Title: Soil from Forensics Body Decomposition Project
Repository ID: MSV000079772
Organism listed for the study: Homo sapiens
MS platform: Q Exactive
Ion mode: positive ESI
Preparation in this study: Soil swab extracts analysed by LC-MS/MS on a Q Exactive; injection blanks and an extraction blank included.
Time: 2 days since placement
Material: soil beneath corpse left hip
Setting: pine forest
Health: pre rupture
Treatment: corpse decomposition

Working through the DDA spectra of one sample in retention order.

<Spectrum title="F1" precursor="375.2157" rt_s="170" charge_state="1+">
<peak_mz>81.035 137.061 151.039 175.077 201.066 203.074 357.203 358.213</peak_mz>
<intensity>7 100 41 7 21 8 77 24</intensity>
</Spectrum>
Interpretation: No confident match or formula.

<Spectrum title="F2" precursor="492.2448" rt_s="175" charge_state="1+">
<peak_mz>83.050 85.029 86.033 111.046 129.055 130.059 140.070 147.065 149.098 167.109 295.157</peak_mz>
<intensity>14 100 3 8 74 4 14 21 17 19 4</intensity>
<ann>"" "C4H5O2+" "" "" "C6H9O3+" "" "" "C6H11O4+" "" "" ""</ann>
</Spectrum>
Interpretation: Ion C22H38NO11+, likely [M+NH4]+ of C22H34O11; structure open. Class: Organooxygen compounds. (p = 0.97)

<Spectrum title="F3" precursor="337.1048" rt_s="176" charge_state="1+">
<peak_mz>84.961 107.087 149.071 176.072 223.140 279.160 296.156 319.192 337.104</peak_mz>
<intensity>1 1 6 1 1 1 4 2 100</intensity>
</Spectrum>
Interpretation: Not annotated.

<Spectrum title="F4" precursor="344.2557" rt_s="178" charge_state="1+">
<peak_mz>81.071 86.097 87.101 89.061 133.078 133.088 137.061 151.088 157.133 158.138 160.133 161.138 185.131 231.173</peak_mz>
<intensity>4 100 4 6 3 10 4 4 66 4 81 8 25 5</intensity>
<ann>"" "C5H12N+" "" "" "" "" "" "" "C8H17N2O+" "" "C8H18NO2+" "" "" ""</ann>
</Spectrum>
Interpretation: Ion C17H34N3O4+, likely [M+H]+ of C17H33N3O4; structure open. Class: Polypeptides. (p = 0.99)

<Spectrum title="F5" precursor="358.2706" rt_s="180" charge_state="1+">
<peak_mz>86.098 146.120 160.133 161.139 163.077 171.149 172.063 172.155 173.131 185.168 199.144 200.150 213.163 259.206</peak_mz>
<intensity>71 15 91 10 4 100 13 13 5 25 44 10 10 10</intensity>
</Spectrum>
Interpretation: Not annotated.

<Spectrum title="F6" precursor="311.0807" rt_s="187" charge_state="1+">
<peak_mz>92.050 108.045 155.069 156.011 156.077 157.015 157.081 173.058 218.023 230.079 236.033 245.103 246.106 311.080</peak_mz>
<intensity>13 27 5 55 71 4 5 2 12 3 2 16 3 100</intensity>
<ann>"C6H6N+" "C6H6NO+" "" "C6H6NO2S+" "C6H10N3O2+" "" "" "" "C6H8N3O4S+ (C6H7N lost)" "" "" "C12H13N4O2+ (H2O2S lost)" "" "C12H15N4O4S+ (precursor)"</ann>
</Spectrum>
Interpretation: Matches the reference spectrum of Sulfadimethoxine. Formula C12H14N4O4S, ion [M+H]+, structure COc1cc(NS(=O)(=O)c2ccc(N)cc2)nc(OC)n1. Ambiguous: Sulfadoxine (COc1ncnc(NS(=O)(=O)c2ccc(N)cc2)c1OC) fits too.

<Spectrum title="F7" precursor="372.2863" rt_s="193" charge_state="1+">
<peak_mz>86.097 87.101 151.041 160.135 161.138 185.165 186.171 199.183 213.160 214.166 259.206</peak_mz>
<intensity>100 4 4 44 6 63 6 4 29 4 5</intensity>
<ann>"C5H12N+" "" "" "" "" "C10H21N2O+" "" "" "C11H21N2O2+" "" "C18H27O+"</ann>
</Spectrum>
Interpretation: Ion C19H38N3O4+, likely [M+H]+ of C19H37N3O4; structure open. Class: Polypeptides. (p = 0.96)

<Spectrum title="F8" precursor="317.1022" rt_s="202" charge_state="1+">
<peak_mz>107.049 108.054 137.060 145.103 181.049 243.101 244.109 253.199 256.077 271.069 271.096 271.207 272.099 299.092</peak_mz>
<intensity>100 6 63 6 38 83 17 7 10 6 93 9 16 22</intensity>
<ann>"C7H7O+" "" "C8H9O2+" "" "C9H9O4+" "C15H15O3+ (C2H2O3 lost)" "C15H16O3+•" "" "" "" "C16H15O4+ (CH2O2 lost)" "" "" "C17H15O5+ (H2O lost)"</ann>
</Spectrum>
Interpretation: Ion C17H17O6+, likely [M+H]+ of C17H16O6; structure open. (p = 0.99).
Possible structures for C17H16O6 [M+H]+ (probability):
- 6% 6-Methyl-7-O-methylaromadendrin, COc1cc2c(c(O)c1C)C(=O)C(O)C(c1ccc(O)cc1)O2
- 5% COc1cc(OC)c2c(c1)OC(O)(Cc1ccc(O)cc1)C2=O (in silico)
- 3% UNII-2NV2ISC8M2, COc1cc(OC)c2c(c1)OC(c1ccc(O)cc1)C(O)C2=O
- 86% none of these

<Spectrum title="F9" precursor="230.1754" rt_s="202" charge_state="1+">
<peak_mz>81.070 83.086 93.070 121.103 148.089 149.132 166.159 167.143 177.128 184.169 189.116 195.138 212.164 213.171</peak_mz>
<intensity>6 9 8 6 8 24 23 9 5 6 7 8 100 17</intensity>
<ann>"C6H9+" "C6H11+" "C7H9+" "" "" "C11H17+ (CH7NO3 lost)" "C11H20N+ (CH2O2 + H2O lost)" "C11H19O+ (CH5NO2 lost)" "C12H17O+ (2 H2O + NH3 lost)" "C11H22NO+ (CH2O2 lost)" "" "C12H19O2+ (H2O + NH3 lost)" "C12H22NO2+ (H2O lost)" ""</ann>
</Spectrum>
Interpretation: Ion C12H24NO3+, likely [M+H]+ of C12H23NO3; structure open. Class: Fatty Acyls. (p = 0.96).
Possible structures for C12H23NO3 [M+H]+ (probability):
- 21% 12-amino-12-oxododecanoic acid, NC(=O)CCCCCCCCCCC(=O)O (in silico)
- 79% none of these

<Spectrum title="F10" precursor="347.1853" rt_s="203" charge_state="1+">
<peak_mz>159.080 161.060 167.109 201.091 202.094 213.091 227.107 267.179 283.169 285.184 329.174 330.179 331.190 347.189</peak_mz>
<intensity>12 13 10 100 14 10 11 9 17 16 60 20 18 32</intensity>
<ann>"C11H11O+" "C10H9O2+" "" "C13H13O2+" "" "C14H13O2+" "C15H15O2+" "" "C19H23O2+ (CH2O2 + H2O lost)" "C19H25O2+ (CH2O3 lost)" "C20H25O4+ (H2O lost)" "" "" "C20H27O5+ (precursor)"</ann>
</Spectrum>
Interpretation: Ion C20H27O5+, likely [M+H]+ of C20H26O5; structure open. (p = 0.95).
Possible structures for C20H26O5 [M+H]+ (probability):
- 44% CC(O)(CO)c1ccc2c(c1)C(=O)CC1C(C)(C(=O)O)CCCC21C
- 56% none of these

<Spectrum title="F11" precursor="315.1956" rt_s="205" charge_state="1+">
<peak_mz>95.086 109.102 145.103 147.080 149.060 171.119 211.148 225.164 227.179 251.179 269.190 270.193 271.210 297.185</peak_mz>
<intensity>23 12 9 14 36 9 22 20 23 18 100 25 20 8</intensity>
<ann>"C7H11+" "C8H13+" "" "C10H11O+" "C9H9O2+" "" "C16H19+" "C17H21+ (C3H6O3 lost)" "C17H23+ (C3H4O3 lost)" "C19H23+ (CH2O2 + H2O lost)" "C19H25O+ (CH2O2 lost)" "" "" "C20H25O2+ (H2O lost)"</ann>
</Spectrum>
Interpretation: Composition C20H27O3+; not identified further. (p = 1.00)

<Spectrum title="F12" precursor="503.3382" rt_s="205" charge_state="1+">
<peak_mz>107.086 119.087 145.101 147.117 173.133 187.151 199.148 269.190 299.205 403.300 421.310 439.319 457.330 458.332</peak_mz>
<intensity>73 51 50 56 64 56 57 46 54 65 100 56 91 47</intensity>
<ann>"C8H11+" "" "C11H13+" "C11H15+" "C13H17+" "" "C15H19+" "C19H25O+" "" "C29H39O+" "C29H41O2+ (CH6O4 lost)" "C29H43O3+ (CH2O2 + H2O lost)" "C29H45O4+ (CH2O2 lost)" ""</ann>
</Spectrum>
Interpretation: Composition C30H47O6+; not identified further. (p = 0.99)

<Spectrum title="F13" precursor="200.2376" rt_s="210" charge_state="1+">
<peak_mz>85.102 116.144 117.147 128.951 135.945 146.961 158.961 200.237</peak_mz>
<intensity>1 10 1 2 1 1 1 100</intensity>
<ann>"C6H13+" "C7H18N+ (C6H12 lost)" "" "" "" "" "" "C13H30N+ (precursor)"</ann>
</Spectrum>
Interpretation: Composition C13H30N+; not identified further. Class: Organonitrogen compounds. (p = 0.99)

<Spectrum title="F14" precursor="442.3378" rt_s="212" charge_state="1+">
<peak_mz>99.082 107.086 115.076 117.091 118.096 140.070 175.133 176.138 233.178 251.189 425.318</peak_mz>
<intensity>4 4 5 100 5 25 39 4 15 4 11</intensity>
<ann>"" "" "C6H11O2+" "C6H13O2+" "" "" "C9H19O3+" "" "C15H23NO+•" "" ""</ann>
</Spectrum>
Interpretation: Composition C21H48NO8+; not identified further. Class: Organooxygen compounds. (p = 1.00)

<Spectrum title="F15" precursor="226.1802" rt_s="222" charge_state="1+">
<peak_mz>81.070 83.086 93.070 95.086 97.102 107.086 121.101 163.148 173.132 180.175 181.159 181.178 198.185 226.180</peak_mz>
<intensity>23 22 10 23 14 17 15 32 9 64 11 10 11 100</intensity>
<ann>"C6H9+" "C6H11+" "C7H9+" "C7H11+" "C7H13+" "C8H11+" "" "C12H19+ (CH5NO2 lost)" "C13H17+ (2 H2O + NH3 lost)" "C12H22N+ (CH2O2 lost)" "C12H21O+ (CH3NO lost)" "" "" "C13H24NO2+ (precursor)"</ann>
</Spectrum>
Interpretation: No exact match. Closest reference: Brassylic acid, O=C(O)CCCCCCCCCCCC(=O)O ([M+H-H2O]+ 227.1642), shifted by -0.9840 (+HN -O). (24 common, 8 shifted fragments) Ion formula C13H24NO2+. Reads as O replaced by NH (such as acid to amide). The scaffold is a hypothesis.

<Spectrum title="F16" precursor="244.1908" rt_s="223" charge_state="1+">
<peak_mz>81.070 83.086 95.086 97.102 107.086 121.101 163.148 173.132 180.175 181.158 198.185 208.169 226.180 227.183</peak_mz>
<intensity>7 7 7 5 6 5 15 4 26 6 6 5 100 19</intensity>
<ann>"C6H9+" "C6H11+" "C7H11+" "C7H13+" "C8H11+" "" "C12H19+ (CH7NO3 lost)" "C13H17+ (H9NO3 lost)" "C12H22N+ (CH2O2 + H2O lost)" "C12H21O+ (CH5NO2 lost)" "C12H24NO+ (CH2O2 lost)" "C13H22NO+ (2 H2O lost)" "C13H24NO2+ (H2O lost)" ""</ann>
</Spectrum>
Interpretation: Ion C13H26NO3+, likely [M+H]+ of C13H25NO3; structure open. (p = 0.97).
Possible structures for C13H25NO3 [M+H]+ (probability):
- 21% 13-amino-13-oxotridecanoic acid, NC(=O)CCCCCCCCCCCC(=O)O (in silico)
- 79% none of these

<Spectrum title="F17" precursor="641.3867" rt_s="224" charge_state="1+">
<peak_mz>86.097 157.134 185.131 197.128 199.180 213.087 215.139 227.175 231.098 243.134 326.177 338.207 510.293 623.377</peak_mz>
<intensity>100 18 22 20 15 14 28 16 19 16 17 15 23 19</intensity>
<ann>"C5H12N+" "C8H17N2O+" "" "C10H17N2O2+" "C11H23N2O+" "C9H13N2O4+" "C10H19N2O3+" "C12H23N2O2+" "" "" "C20H24NO3+" "C17H28N3O4+" "C24H40N5O7+" "C30H51N6O8+ (H2O lost)"</ann>
</Spectrum>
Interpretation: Ion C30H53N6O9+, likely [M+H]+ of C30H52N6O9; structure open. (p = 0.97)

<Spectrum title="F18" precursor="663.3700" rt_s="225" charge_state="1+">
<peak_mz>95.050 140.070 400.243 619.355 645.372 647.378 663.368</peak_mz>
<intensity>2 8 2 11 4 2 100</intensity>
<ann>"C6H7O+" "C7H10NO2+" "" "C29H50N5NaO8+•" "" "" "C30H52N6NaO9+ (precursor)"</ann>
</Spectrum>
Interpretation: Ion C30H52N6NaO9+, likely [M+Na]+ of C30H52N6O9; structure open. Class: Carboxylic acids and derivatives. This ion alone may not settle the call. (p = 0.92)

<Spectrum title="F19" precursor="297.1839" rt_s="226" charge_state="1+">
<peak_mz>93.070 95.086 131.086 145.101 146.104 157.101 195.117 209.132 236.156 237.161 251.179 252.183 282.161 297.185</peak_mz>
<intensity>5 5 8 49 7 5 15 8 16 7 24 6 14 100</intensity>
<ann>"C7H9+" "C7H11+" "C10H11+" "C11H13+" "" "C12H13+" "C15H15+" "C16H17+ (C4H8O2 lost)" "C18H20+•" "" "C19H23+ (CH2O2 lost)" "" "C19H22O2+•" "C20H25O2+ (precursor)"</ann>
</Spectrum>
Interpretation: Composition C20H25O2+; not identified further. (p = 1.00)

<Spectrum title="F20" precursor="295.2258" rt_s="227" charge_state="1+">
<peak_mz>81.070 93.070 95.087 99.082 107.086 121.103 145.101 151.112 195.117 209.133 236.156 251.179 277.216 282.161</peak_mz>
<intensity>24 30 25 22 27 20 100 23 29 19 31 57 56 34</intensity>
<ann>"C6H9+" "C7H9+" "" "" "C8H11+" "" "C11H13+" "C10H15O+" "" "" "" "" "C18H29O2+ (H2O lost)" ""</ann>
</Spectrum>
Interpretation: Composition C18H31O3+; not identified further. (p = 1.00)

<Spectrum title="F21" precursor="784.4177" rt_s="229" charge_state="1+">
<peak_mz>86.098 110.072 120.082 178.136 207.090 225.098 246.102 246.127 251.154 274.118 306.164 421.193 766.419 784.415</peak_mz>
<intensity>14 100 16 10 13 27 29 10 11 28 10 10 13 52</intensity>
<ann>"" "C5H8N3+" "" "" "C11H13NO3+•" "" "C16H12N3+" "" "C17H19N2+" "" "" "" "" "C41H54N9O7+ (precursor)"</ann>
</Spectrum>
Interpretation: Ion C41H54N9O7+, likely [M+H]+ of C41H53N9O7; structure open. Class: Carboxylic acids and derivatives. (p = 0.95)

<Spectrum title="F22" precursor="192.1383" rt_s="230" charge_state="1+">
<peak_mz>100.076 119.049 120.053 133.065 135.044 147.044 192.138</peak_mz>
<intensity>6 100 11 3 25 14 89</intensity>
<ann>"C5H10NO+ (C7H8 lost)" "C8H7O+ (C4H11N lost)" "" "" "" "" "C12H18NO+ (precursor)"</ann>
</Spectrum>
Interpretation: Composition C12H18NO+; not identified further. Class: Benzene and substituted derivatives. (p = 1.00)

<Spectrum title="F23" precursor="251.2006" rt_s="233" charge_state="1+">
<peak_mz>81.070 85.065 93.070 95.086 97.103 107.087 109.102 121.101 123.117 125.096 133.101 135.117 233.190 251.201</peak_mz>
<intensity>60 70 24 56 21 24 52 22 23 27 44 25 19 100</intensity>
<ann>"C6H9+" "C5H9O+" "C7H9+" "C7H11+" "" "" "C8H13+" "" "C9H15+" "C8H13O+" "C10H13+" "C10H15+" "C16H25O+ (H2O lost)" "C16H27O2+ (precursor)"</ann>
</Spectrum>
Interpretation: Composition C16H27O2+; not identified further. (p = 1.00)

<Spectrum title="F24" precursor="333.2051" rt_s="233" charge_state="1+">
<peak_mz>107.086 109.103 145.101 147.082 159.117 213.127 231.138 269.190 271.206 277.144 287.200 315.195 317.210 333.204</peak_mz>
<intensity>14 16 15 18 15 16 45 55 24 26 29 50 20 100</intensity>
<ann>"C8H11+" "" "C11H13+" "" "C12H15+" "C15H17O+" "C15H19O2+" "C19H25O+ (CH2O2 + H2O lost)" "C19H27O+ (CH2O3 lost)" "C16H21O4+ (C4H8 lost)" "C19H27O2+ (CH2O2 lost)" "C20H27O3+ (H2O lost)" "" "C20H29O4+ (precursor)"</ann>
</Spectrum>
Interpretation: Ion C20H29O4+, likely [M+H]+ of C20H28O4; structure open. (p = 0.91)

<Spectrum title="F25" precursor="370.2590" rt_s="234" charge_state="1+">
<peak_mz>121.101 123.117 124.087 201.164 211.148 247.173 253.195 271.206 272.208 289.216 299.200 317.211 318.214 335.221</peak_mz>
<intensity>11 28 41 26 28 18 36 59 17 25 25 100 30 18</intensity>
<ann>"" "C9H15+" "" "C15H21+" "" "" "C19H25+" "C19H27O+ (CH9NO4 lost)" "" "C19H29O2+ (CH7NO3 lost)" "C20H27O2+ (H9NO3 lost)" "C20H29O3+ (2 H2O + NH3 lost)" "" "C20H31O4+ (H2O + NH3 lost)"</ann>
</Spectrum>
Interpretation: Ion C20H36NO5+, likely [M+NH4]+ of C20H32O5; structure open. (p = 0.96)

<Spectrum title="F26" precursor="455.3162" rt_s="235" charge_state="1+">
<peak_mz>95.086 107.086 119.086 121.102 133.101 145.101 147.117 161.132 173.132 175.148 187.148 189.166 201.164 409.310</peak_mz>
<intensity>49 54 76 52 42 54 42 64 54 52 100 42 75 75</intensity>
<ann>"C7H11+" "C8H11+" "C9H11+" "" "C10H13+" "C11H13+" "C11H15+" "C12H17+" "C13H17+" "C13H19+" "C14H19+" "" "C15H21+" ""</ann>
</Spectrum>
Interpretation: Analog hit: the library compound | C=C(C)C1CCC2(C(=O)O)CCC3(C)C(CCC4C5(C)CCC(=O)C(C)(C)C5C(O)CC43C)C12 | [M+H]+ | delta -16.0313 | -CH4. 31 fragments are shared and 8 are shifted. That gives C29H42O4 ([M+H]+). The scaffold is a hypothesis.

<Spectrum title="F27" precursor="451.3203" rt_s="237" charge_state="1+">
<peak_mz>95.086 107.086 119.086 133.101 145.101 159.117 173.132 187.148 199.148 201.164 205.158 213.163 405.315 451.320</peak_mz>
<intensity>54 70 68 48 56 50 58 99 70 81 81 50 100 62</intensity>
<ann>"C7H11+" "C8H11+" "C9H11+" "C10H13+" "C11H13+" "C12H15+" "C13H17+" "C14H19+" "C15H19+" "C15H21+" "C14H21O+" "C16H21+" "C29H41O+ (CH2O2 lost)" "C30H43O3+ (precursor)"</ann>
</Spectrum>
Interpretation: Composition C30H43O3+; not identified further. (p = 1.00)

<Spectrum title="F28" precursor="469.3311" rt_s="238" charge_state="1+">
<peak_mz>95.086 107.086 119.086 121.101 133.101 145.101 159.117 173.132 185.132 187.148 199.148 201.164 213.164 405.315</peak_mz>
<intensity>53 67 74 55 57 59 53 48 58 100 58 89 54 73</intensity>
<ann>"C7H11+" "C8H11+" "C9H11+" "" "C10H13+" "C11H13+" "C12H15+" "C13H17+" "C14H17+" "C14H19+" "C15H19+" "C15H21+" "C16H21+" "C29H41O+ (CH2O2 + H2O lost)"</ann>
</Spectrum>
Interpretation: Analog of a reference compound (C=C(C)C1CCC2(C(=O)O)CCC3(C)C(CCC4C5(C)CCC(=O)C(C)(C)C5C(O)CC43C)C12); mass difference -2.0157, -H2. 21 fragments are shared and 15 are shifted. So [M+H]+ of C30H44O4. Suggests two fewer hydrogens (one more ring or double bond). The scaffold is a hypothesis.

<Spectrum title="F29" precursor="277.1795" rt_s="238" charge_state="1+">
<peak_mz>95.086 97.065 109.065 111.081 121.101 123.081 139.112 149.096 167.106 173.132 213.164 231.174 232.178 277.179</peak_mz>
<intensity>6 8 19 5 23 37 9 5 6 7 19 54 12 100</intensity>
<ann>"C7H11+" "C6H9O+" "C7H9O+" "C7H11O+" "" "C8H11O+" "C9H15O+" "C10H13O+" "C10H15O2+" "C13H17+" "C16H21+ (CH2O2 + H2O lost)" "C16H23O+ (CH2O2 lost)" "" "C17H25O3+ (precursor)"</ann>
</Spectrum>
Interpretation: Composition C17H25O3+; not identified further. (p = 1.00)

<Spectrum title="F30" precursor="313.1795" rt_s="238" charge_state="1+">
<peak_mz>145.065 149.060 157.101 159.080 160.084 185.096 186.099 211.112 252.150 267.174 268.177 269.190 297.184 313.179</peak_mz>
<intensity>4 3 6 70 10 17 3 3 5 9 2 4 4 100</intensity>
<ann>"C10H9O+" "" "C12H13+" "C11H11O+" "" "C13H13O+" "" "C15H15O+" "" "C19H23O+ (CH2O2 lost)" "" "C19H25O+ (CO2 lost)" "" "C20H25O3+ (precursor)"</ann>
</Spectrum>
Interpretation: Composition C20H25O3+; not identified further. Class: Prenol lipids. (p = 1.00)

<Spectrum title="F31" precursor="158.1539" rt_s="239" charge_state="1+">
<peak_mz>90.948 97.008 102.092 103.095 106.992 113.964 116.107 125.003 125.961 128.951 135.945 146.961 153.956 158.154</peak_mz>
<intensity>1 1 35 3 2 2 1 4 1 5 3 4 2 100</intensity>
<ann>"" "" "C5H12NO+ (C4H8 lost)" "" "" "" "" "" "" "" "" "" "" "C9H20NO+ (precursor)"</ann>
</Spectrum>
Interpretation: Ion C9H20NO+, likely [M+H]+ of C9H19NO; structure open. (p = 0.97)

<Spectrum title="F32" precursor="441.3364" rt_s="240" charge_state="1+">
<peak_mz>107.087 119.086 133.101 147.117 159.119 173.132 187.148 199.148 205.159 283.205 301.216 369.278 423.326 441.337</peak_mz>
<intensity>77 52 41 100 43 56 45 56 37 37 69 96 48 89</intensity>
<ann>"" "C9H11+" "C10H13+" "C11H15+" "" "C13H17+" "C14H19+" "C15H19+" "C14H21O+" "C20H27O+" "C20H29O2+" "C25H37O2+ (C4H8O lost)" "C29H43O2+ (H2O lost)" "C29H45O3+ (precursor)"</ann>
</Spectrum>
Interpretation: Composition C29H45O3+; not identified further. (p = 1.00)

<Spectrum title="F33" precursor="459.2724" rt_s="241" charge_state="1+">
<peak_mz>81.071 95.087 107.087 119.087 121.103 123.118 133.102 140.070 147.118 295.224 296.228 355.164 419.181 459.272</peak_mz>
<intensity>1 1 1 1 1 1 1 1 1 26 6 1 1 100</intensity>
<ann>"" "C7H11+" "C8H11+" "" "" "" "" "" "" "C16H32NaO3+" "" "" "" "C25H40NaO6+ (precursor)"</ann>
</Spectrum>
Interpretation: Ion C25H40NaO6+, likely [M+Na]+ of C25H40O6; structure open. (p = 0.95)
